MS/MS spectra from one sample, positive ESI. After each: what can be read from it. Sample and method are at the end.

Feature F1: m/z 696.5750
+++ (> 50 %): 262.252 [C18H32N+]; 337.272 [C21H37O3+] | ++ (15–50 %): 67.054 [C5H7+]; 69.070 [C5H9+]; 81.070 [C6H9+]; 83.085 [C6H11+]; 93.070 [C7H9+]; 95.085 [C7H11+]; 109.101 [C8H13+]; 121.101; 257.210 [C15H29O3+]; 279.231 [C18H31O2+]; 353.267 [C21H37O4+]; 516.477 [C34H62NO2+]; 615.496 [C39H67O5+] | + (≤ 15 %): 107.085 [C8H11+]; 135.116 [C10H15+]; 339.288 [C21H39O3+]
Assignment: Tentative composition C41H78NO7+. Retention time: 9.5 min.

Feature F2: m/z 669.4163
+++ (> 50 %): 669.416 [C34H62NaO11+ precursor] | ++ (15–50 %): 109.101 [C8H13+]; 451.265 [C23H40NaO7+]; 497.307 [C25H46NaO8+] | + (≤ 15 %): 67.054 [C5H7+]; 71.049 [C4H7O+]; 95.085 [C7H11+]; 119.085 [C9H11+]; 137.096 [C9H13O+]; 146.981; 173.117 [C9H17O3+]; 195.099 [C9H16NaO3+]; 209.114 [C10H18NaO3+]; 241.140 [C11H22NaO4+]; 397.257 [C22H37O6+]; 411.273 [C23H39O6+]; 452.268; 498.309
Assignment: Likely formula C34H62O11 ([M+Na]+, ion C34H62NaO11+). Retention time: 8.0 min.

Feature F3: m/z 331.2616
+++ (> 50 %): 69.070 [C5H9+]; 331.262 [C22H35O2+ precursor] | + (≤ 15 %): 57.070 [C4H9+]; 81.070 [C6H9+]; 83.085 [C6H11+]; 95.085 [C7H11+]; 107.085 [C8H11+]; 109.101 [C8H13+]; 121.101; 147.116 [C11H15+]; 152.034; 163.148 [C12H19+]; 170.044; 175.111 [C12H15O+]; 188.055; 207.137 [C13H19O2+]; 229.158 [C16H21O+]; 304.189
Assignment: Ion formula C22H35O2+; adduct and structure open. Retention time: 8.4 min.

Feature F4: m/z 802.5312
+++ (> 50 %): 86.096 [C5H12N+]; 146.981 [C2H5NaO4P+] | ++ (15–50 %): 184.073; 619.467; 743.459 [C41H69NaO8P+]; 802.533 [C44H78NNaO8P+ precursor] | + (≤ 15 %): 67.054 [C5H7+]; 71.073; 81.070 [C6H9+]; 93.070 [C7H9+]; 95.085 [C7H11+]; 107.085 [C8H11+]; 121.101; 185.076; 188.008 [C4H8NNaO4P+]; 597.486; 620.470; 744.461
Assignment: Ion formula C44H78NNaO8P+; adduct and structure open. Class: Glycerophospholipids. Retention time: 8.1 min.

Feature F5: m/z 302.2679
+++ (> 50 %): 88.075 [C4H10NO+]; 106.086 [C4H12NO2+] | ++ (15–50 %): 57.070 [C4H9+]; 60.044 [C2H6NO+]; 71.085 [C5H11+]; 241.215 [C15H29O2+]; 302.268 [C17H36NO3+ precursor] | + (≤ 15 %): 70.065 [C4H8N+]; 81.070 [C6H9+]; 85.101 [C6H13+]; 261.075; 283.282
Assignment: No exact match. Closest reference: Lauryl diethanolamide, CCCCCCCCCCCC(=O)N(CCO)CCO ([M+H]+ 288.2533), shifted by +14.0157 (+CH2). Likely C17H35NO3, observed as [M+H]+. Suggests one more CH2 (methylated form or homolog). The scaffold is a hypothesis. Retention time: 6.0 min.

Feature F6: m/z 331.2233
+++ (> 50 %): 331.223 [C19H32NaO3+ precursor] | + (≤ 15 %): 81.070 [C6H9+]; 95.085 [C7H11+]; 102.055; 107.085 [C8H11+]; 109.101 [C8H13+]; 123.043 [C7H7O2+]; 135.117 [C10H15+]; 147.116 [C11H15+]; 149.096 [C10H13O+]; 152.034; 161.132 [C12H17+]; 163.148 [C12H19+]; 170.044; 188.055; 304.190; 313.215; 314.174
Assignment: Ion formula C19H32NaO3+; adduct and structure open. This ion alone may not settle the call. Retention time: 7.7 min.

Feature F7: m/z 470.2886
+++ (> 50 %): 190.049 [C10H8NO3+]; 452.278 [C28H38NO4+]; 470.287 [C28H40NO5+ precursor] | ++ (15–50 %): 146.060 [C9H8NO+]; 172.039 [C10H6NO2+]; 261.221 [C18H29O+] | + (≤ 15 %): 69.070 [C5H9+]; 81.070 [C6H9+]; 95.085 [C7H11+]; 107.085 [C8H11+]; 109.101 [C8H13+]; 125.096 [C8H13O+]; 161.132 [C12H17+]; 191.052; 219.210 [C16H27+]; 221.152 [C14H21O2+]; 424.282; 453.281
Assignment: Ion formula C28H40NO5+; adduct and structure open. Retention time: 7.4 min.

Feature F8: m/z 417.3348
+++ (> 50 %): 81.070 [C6H9+]; 99.080 [C6H11O+]; 271.205 [C19H27O+]; 399.324 [C27H43O2+] | ++ (15–50 %): 95.085 [C7H11+]; 107.085 [C8H11+]; 109.101 [C8H13+]; 121.101; 133.101 [C10H13+]; 134.096; 145.101 [C11H13+]; 147.116 [C11H15+]; 157.101 [C12H13+]; 159.116 [C12H15+]; 253.194; 255.210 [C19H27+]; 381.314 [C27H41O+]; 417.335 [C27H45O3+ precursor]
Assignment: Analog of zymosterone (CC(C)=CCCC(C)C1CCC2C3=C(CCC21C)C1(C)CCC(=O)CC1CC3); mass difference +34.0055, +H2O2. Likely C27H44O3, observed as [M+H]+. The link is tentative. Retention time: 6.4 min.

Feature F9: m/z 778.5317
+++ (> 50 %): 86.096 [C5H12N+]; 146.981 [C2H5NaO4P+]; 184.073 | ++ (15–50 %): 67.054 [C5H7+]; 81.070 [C6H9+]; 93.070 [C7H9+]; 95.085 [C7H11+]; 109.101 [C8H13+]; 121.101; 185.076; 595.468; 719.459 [C39H69NaO8P+]; 778.532 [C42H78NNaO8P+ precursor] | + (≤ 15 %): 83.085 [C6H11+]; 107.085 [C8H11+]; 135.117 [C10H15+]; 335.257 [C21H35O3+]; 573.484
Assignment: Likely formula C42H78NO8P ([M+Na]+, ion C42H78NNaO8P+). Class: Glycerophospholipids. Retention time: 9.1 min.

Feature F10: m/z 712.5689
+++ (> 50 %): 81.070 [C6H9+]; 95.085 [C7H11+]; 337.273 [C21H37O3+] | ++ (15–50 %): 67.054 [C5H7+]; 69.070 [C5H9+]; 83.085 [C6H11+]; 93.070 [C7H9+]; 97.101 [C7H13+]; 109.101 [C8H13+]; 121.101; 123.116 [C9H15+]; 263.236 [C18H31O+]; 311.203; 339.288 [C21H39O3+]; 599.501 [C39H67O4+]; 617.512 [C39H69O5+]; 677.531 [C41H73O7+] | + (≤ 15 %): 71.085 [C5H11+]
Assignment: Likely formula C41H74O8 ([M+NH4]+, ion C41H78NO8+). Retention time: 10.0 min.

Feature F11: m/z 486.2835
+++ (> 50 %): 190.049 [C10H8NO3+]; 468.273 [C28H38NO5+]; 486.285 [C28H40NO6+ precursor] | ++ (15–50 %): 146.060 [C9H8NO+]; 172.039 [C10H6NO2+]; 259.205 [C18H27O+] | + (≤ 15 %): 107.085 [C8H11+]; 125.096 [C8H13O+]; 133.101 [C10H13+]; 185.132 [C14H17+]; 191.053; 203.142 [C14H19O+]; 217.194 [C16H25+]; 287.200 [C19H27O2+]; 450.262 [C28H36NO4+]; 469.277
Assignment: Tentative composition C28H40NO6+. Retention time: 5.8 min.

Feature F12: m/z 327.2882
+++ (> 50 %): 57.070 [C4H9+]; 69.070 [C5H9+]; 71.085 [C5H11+]; 76.039; 81.070 [C6H9+]; 83.085 [C6H11+]; 95.085 [C7H11+]; 97.101 [C7H13+]; 111.117 [C8H15+] | ++ (15–50 %): 55.054 [C4H7+]; 62.060; 67.054 [C5H7+]; 85.101 [C6H13+]; 109.101 [C8H13+]; 121.101; 123.117 [C9H15+]; 291.267 [C20H35O+]; 327.289 [C20H39O3+ precursor]
Assignment: Ion formula C20H39O3+; adduct and structure open. Retention time: 6.8 min.

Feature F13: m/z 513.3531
+++ (> 50 %): 481.328 [C29H46NaO4+]; 513.354 [C30H50NaO5+ precursor] | ++ (15–50 %): 74.098; 449.301; 482.331 | + (≤ 15 %): 69.071; 74.093; 95.087; 111.007 [C5H3O3+]; 235.130 [C12H20NaO3+]; 405.312 [C27H42NaO+]; 437.336 [C28H46NaO2+]; 450.305
Assignment: Ion formula C30H50NaO5+; adduct and structure open. Class: Prenol lipids. This ion alone may not settle the call. Retention time: 8.5 min.

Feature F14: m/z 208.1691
+++ (> 50 %): 81.070 [C6H9+]; 95.085 [C7H11+]; 173.132 [C13H17+] | ++ (15–50 %): 67.054 [C5H7+]; 84.959; 93.070 [C7H9+]; 107.085 [C8H11+]; 108.044 [C6H6NO+]; 120.080 [C8H10N+]; 131.085 [C10H11+]; 143.996; 147.116 [C11H15+]; 149.132 [C11H17+]; 163.148 [C12H19+]; 191.143 [C13H19O+]; 208.169 [C13H22NO+ precursor] | + (≤ 15 %): 109.101 [C8H13+]; 114.091 [C6H12NO+]
Assignment: Ion formula C13H22NO+; adduct and structure open. Retention time: 8.4 min.

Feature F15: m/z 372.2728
+++ (> 50 %): 134.044 [C4H8NO4+] | ++ (15–50 %): 88.039 [C3H6NO2+]; 116.034 [C4H6NO3+] | + (≤ 15 %): 57.070 [C4H9+]; 62.060; 71.085 [C5H11+]; 74.023 [C2H4NO2+]; 81.070 [C6H9+]; 85.101 [C6H13+]; 95.085 [C7H11+]; 109.101 [C8H13+]; 129.054 [C6H9O3+]; 147.065 [C6H11O4+]; 283.262 [C18H35O2+]; 350.236
Assignment: [M+H]+ of C20H37NO5; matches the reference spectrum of C(CCCCCCCC)CCCCCCC(=O)NC(CC(=O)O)C(=O)O. Chain, branch and double-bond positions are not determined. Retention time: 7.1 min.

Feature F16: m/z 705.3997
+++ (> 50 %): 705.400 [C33H62NaO14+ precursor] | ++ (15–50 %): 543.349 [C27H52NaO9+] | + (≤ 15 %): 184.073; 347.094 [C12H20NaO10+]; 544.352
Assignment: Likely formula C33H62O14 ([M+Na]+, ion C33H62NaO14+). Class: Glycerolipids. Retention time: 6.9 min.

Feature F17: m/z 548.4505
+++ (> 50 %): 109.101 [C8H13+]; 467.371 [C28H51O5+] | ++ (15–50 %): 67.054 [C5H7+]; 71.085 [C5H11+]; 95.085 [C7H11+]; 173.117 [C9H17O3+]; 210.185 [C13H24NO+]; 468.375 | + (≤ 15 %): 57.070 [C4H9+]; 69.070 [C5H9+]; 81.070 [C6H9+]; 83.085 [C6H11+]; 85.101 [C6H13+]; 97.101 [C7H13+]; 123.116 [C9H15+]; 211.188; 227.211; 239.236 [C16H31O+]
Assignment: Ion formula C30H62NO7+; adduct and structure open. Retention time: 9.5 min.

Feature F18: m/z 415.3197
+++ (> 50 %): 273.220 [C19H29O+] | ++ (15–50 %): 161.132 [C12H17+]; 255.210 [C19H27+]; 415.319 [C27H43O3+ precursor] | + (≤ 15 %): 58.065; 69.070 [C5H9+]; 81.070 [C6H9+]; 85.065; 97.065; 107.085 [C8H11+]; 119.085 [C9H11+]; 121.101; 145.101 [C11H13+]; 147.116 [C11H15+]; 159.116 [C12H15+]; 271.205 [C19H27O+]; 274.224; 397.309
Assignment: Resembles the [M+H]+ spectrum of Tigogenin (CC1CCC2(OC1)OC1CC3C4CCC5CC(O)CCC5(C)C4CCC3(C)C1C2C, m/z 417.3363); the precursor differs by -H2. Formula C27H42O3, [M+H]+. The link is tentative. Retention time: 6.5 min.

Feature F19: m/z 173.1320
+++ (> 50 %): 131.085 [C10H11+]; 173.132 [C13H17+ precursor] | + (≤ 15 %): 67.054 [C5H7+]; 81.070 [C6H9+]; 86.096; 91.054 [C7H7+]; 93.070 [C7H9+]; 105.070 [C8H9+]; 109.101 [C8H13+]; 117.069 [C9H9+]; 119.085 [C9H11+]; 132.089; 145.101 [C11H13+]
Assignment: Ion formula C13H17+; adduct and structure open. Retention time: 8.5 min.

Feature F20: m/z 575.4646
+++ (> 50 %): 67.054 [C5H7+]; 81.070 [C6H9+]; 95.085 [C7H11+]; 109.101 [C8H13+]; 123.116 [C9H15+]; 279.231 [C18H31O2+] | ++ (15–50 %): 137.132 [C10H17+] | + (≤ 15 %): 57.070 [C4H9+]; 69.070 [C5H9+]; 83.085 [C6H11+]; 93.070 [C7H9+]; 97.101 [C7H13+]; 107.085 [C8H11+]; 121.101; 133.101 [C10H13+]; 135.117 [C10H15+]; 173.132 [C13H17+]; 262.252
Assignment: Tentative composition C36H63O5+. This ion alone may not settle the call. Retention time: 9.4 min.

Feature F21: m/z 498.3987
+++ (> 50 %): 89.059 [C4H9O2+]; 133.086 [C6H13O3+]; 156.138 [C9H18NO+] | ++ (15–50 %): 57.070 [C4H9+]; 71.085 [C5H11+]; 85.101 [C6H13+]; 177.112 [C8H17O4+] | + (≤ 15 %): 73.065 [C4H9O+]; 87.044 [C4H7O2+]; 117.091 [C6H13O2+]; 130.086; 243.232 [C15H31O2+]; 287.257; 326.303; 327.201 [C14H31O8+]; 372.221; 481.373 [C25H53O8+]
Assignment: Ion formula C25H56NO8+; adduct and structure open. Class: Organooxygen compounds. Retention time: 6.9 min.

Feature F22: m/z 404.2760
+++ (> 50 %): 344.255 [C20H35NNaO2+] | + (≤ 15 %): 345.258
Assignment: Ion formula C22H39NNaO4+; adduct and structure open. This ion alone may not settle the call. Retention time: 6.7 min.

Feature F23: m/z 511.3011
+++ (> 50 %): 511.301 [C29H44NaO6+ precursor] | ++ (15–50 %): 385.233 [C22H34NaO4+] | + (≤ 15 %): 386.237
Assignment: Likely formula C29H44O6 ([M+Na]+, ion C29H44NaO6+). Class: Steroids and steroid derivatives. Retention time: 7.3 min.
Ranked candidates for C29H44O6 [M+Na]+: CC(C)C1=CC(=O)OC1C(O)C(C)C1CCC2C3CC(=O)C4CC(O)C(O)CC4(C)C3CCC12C 34% | none of these 66%

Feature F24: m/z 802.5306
+++ (> 50 %): 86.096 [C5H12N+]; 146.981 [C2H5NaO4P+]; 184.073 | ++ (15–50 %): 619.467 | + (≤ 15 %): 67.054 [C5H7+]; 71.073; 79.054 [C6H7+]; 81.070 [C6H9+]; 93.070 [C7H9+]; 95.085 [C7H11+]; 121.101; 124.999; 185.076; 597.486 [C39H65O4+]; 620.470; 743.459 [C41H69NaO8P+]; 744.464; 802.532 [C44H78NNaO8P+ precursor]
Assignment: Ion formula C44H78NNaO8P+; adduct and structure open. Class: Glycerophospholipids. Retention time: 8.6 min.

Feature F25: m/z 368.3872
+++ (> 50 %): 368.387 [C24H50NO+ precursor] | + (≤ 15 %): 57.070 [C4H9+]; 71.086 [C5H11+]; 74.096 [C4H12N+]; 81.070 [C6H9+]; 95.086 [C7H11+]; 101.059; 130.159 [C8H20N+]; 173.132; 196.133; 256.262 [C16H34NO+]; 312.325 [C20H42NO+]; 313.327
Assignment: Likely formula C24H49NO ([M+H]+, ion C24H50NO+). Class: Fatty Acyls. Retention time: 10.2 min.
Ranked candidates for C24H49NO [M+H]+: N,N-dibutylhexadecanamide, CCCCCCCCCCCCCCCC(=O)N(CCCC)CCCC 50% | none of these 50%

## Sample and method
Sample origin: Alternaria
Mass spectrometer: Q Exactive
Sample: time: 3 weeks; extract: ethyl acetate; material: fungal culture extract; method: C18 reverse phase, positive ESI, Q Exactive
Data set: Chemical and Genetic Fungal Diversity
Tags: LCMS, ALTERNARIA
Accession: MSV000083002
